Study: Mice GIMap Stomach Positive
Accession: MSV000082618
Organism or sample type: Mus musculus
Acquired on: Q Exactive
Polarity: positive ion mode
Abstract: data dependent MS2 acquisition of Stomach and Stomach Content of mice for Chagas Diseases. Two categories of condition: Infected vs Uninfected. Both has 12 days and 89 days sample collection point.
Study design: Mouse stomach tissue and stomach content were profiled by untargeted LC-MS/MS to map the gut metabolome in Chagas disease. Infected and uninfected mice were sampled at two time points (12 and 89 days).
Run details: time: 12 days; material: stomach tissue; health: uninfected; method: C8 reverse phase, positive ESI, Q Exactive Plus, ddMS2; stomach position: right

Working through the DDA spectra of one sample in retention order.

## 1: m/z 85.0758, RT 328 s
(56.0496, 29) C3H6N+ loss of CH3N; (57.0448, 40) C2H5N2+ loss of C2H4; (58.0653, 125) C3H8N+ loss of HCN; (68.0495, 297) C4H6N+ loss of NH3; (85.0759, 1000) C4H9N2+ (precursor)
Interpretation: Composition C4H9N2+; not identified further. (p = 1.00).
Possible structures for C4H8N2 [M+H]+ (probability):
0.11 4-aminobutanenitrile, N#CCCCN
0.04 3,4-dihydro-2H-pyrrol-5-amine, NC1=NCCC1
0.85 other

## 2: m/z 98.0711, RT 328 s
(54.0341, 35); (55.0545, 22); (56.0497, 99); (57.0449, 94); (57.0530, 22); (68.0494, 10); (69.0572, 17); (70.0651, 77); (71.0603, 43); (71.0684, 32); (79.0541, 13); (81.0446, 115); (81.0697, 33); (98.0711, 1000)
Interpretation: No confident match or formula.

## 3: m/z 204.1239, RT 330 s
(56.0496, 63) C3H6N+; (60.0444, 76); (68.0493, 160) C4H6N+; (81.0446, 145) C4H5N2+; (83.0601, 73) C4H7N2+; (84.0441, 63); (85.0281, 162); (91.0540, 55) C7H7+; (94.0650, 53) C6H8N+; (95.0600, 190) C5H7N2+; (97.0757, 58) C5H9N2+; (110.0711, 139) C5H8N3+ loss of C5H6N2; (120.0552, 62) C6H6N3+ loss of C4H8N2; (121.0760, 53) C7H9N2+ loss of C3H5N3; (121.9658, 229); (122.0709, 386) C6H8N3+ loss of C4H6N2; (123.0790, 55) C6H9N3+•; (124.0864, 70) C6H10N3+ loss of C4H4N2; (126.0547, 159); (135.0662, 56) C6H7N4+ loss of C4H7N; (136.0866, 157) C7H10N3+ loss of C3H4N2; (138.0546, 78); (144.9820, 150); (146.0716, 138) C8H8N3+ loss of C2H6N2; (148.0864, 53) C8H10N3+ loss of C2H4N2; (161.0818, 186) C8H9N4+ loss of C2H5N; (162.0894, 79) C8H10N4+•; (162.1023, 193) C9H12N3+ loss of CH2N2; (162.9919, 64); (163.0283, 53); (163.0974, 492) C8H11N4+ loss of C2H3N; (164.1045, 68) C8H12N4+•; (177.1130, 59); (181.0030, 62); (187.0973, 232) C10H11N4+ loss of NH3; (204.1248, 1000) C10H14N5+ (precursor)
Interpretation: Best ion formula, uncertain: C10H14N5+. (p = 0.89)

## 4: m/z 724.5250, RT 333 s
(55.0179, 35); (55.0545, 181) C4H7+; (57.0337, 102) C3H5O+; (57.0701, 70) C4H9+; (67.0542, 473) C5H7+; (69.0333, 77) C4H5O+; (69.0697, 194) C5H9+; (79.0541, 389) C6H7+; (81.0697, 437) C6H9+; (83.0853, 111) C6H11+; (91.0540, 433) C7H7+; (93.0697, 410) C7H9+; (95.0490, 35); (95.0853, 326) C7H11+; (97.0645, 105) C6H9O+; (97.1008, 37); (105.0696, 281) C8H9+; (107.0853, 173) C8H11+; (109.1010, 106) C8H13+; (117.0696, 80) C9H9+; (119.0852, 249) C9H11+; (121.1011, 151) C9H13+; (129.0544, 90) C6H9O3+; (131.0854, 89) C10H11+; (133.1009, 141) C10H13+; (143.0855, 62) C11H11+; (145.1008, 38); (147.1167, 74) C11H15+; (171.1169, 75) C13H15+; (203.1799, 97) C15H23+; (266.2838, 197) C18H36N+; (269.2255, 68) C20H29+; (279.2682, 36); (292.2989, 40); (361.2728, 1000) C23H37O3+; (364.2600, 456) C18H39NO4P+
Interpretation: Composition C41H75NO7P+; not identified further. (p = 1.00)

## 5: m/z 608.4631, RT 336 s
(55.0544, 43) C4H7+; (57.0701, 37); (60.0445, 42) C2H6NO+; (60.0809, 159) C3H10N+; (67.0542, 28); (69.0697, 34); (71.0728, 55); (71.0853, 21); (81.0698, 53) C6H9+; (83.0853, 34); (86.0962, 497) C5H12N+; (88.0391, 140) C3H6NO2+; (95.0854, 40); (97.1011, 21); (98.9839, 149) H4O4P+; (104.1068, 1000) C5H14NO+; (106.0497, 56) C3H8NO3+; (124.9995, 288) C2H6O4P+; (155.0100, 56) C3H8O5P+; (184.0730, 920) C5H15NO4P+; (349.3478, 35); (423.3822, 128) C27H51O3+; (590.4543, 44) C32H65NO6P+ loss of H2O; (608.4633, 205) C32H67NO7P+ (precursor)
Interpretation: Lipid: LPC 24:0 (C32H66NO7P, [M+H]+).
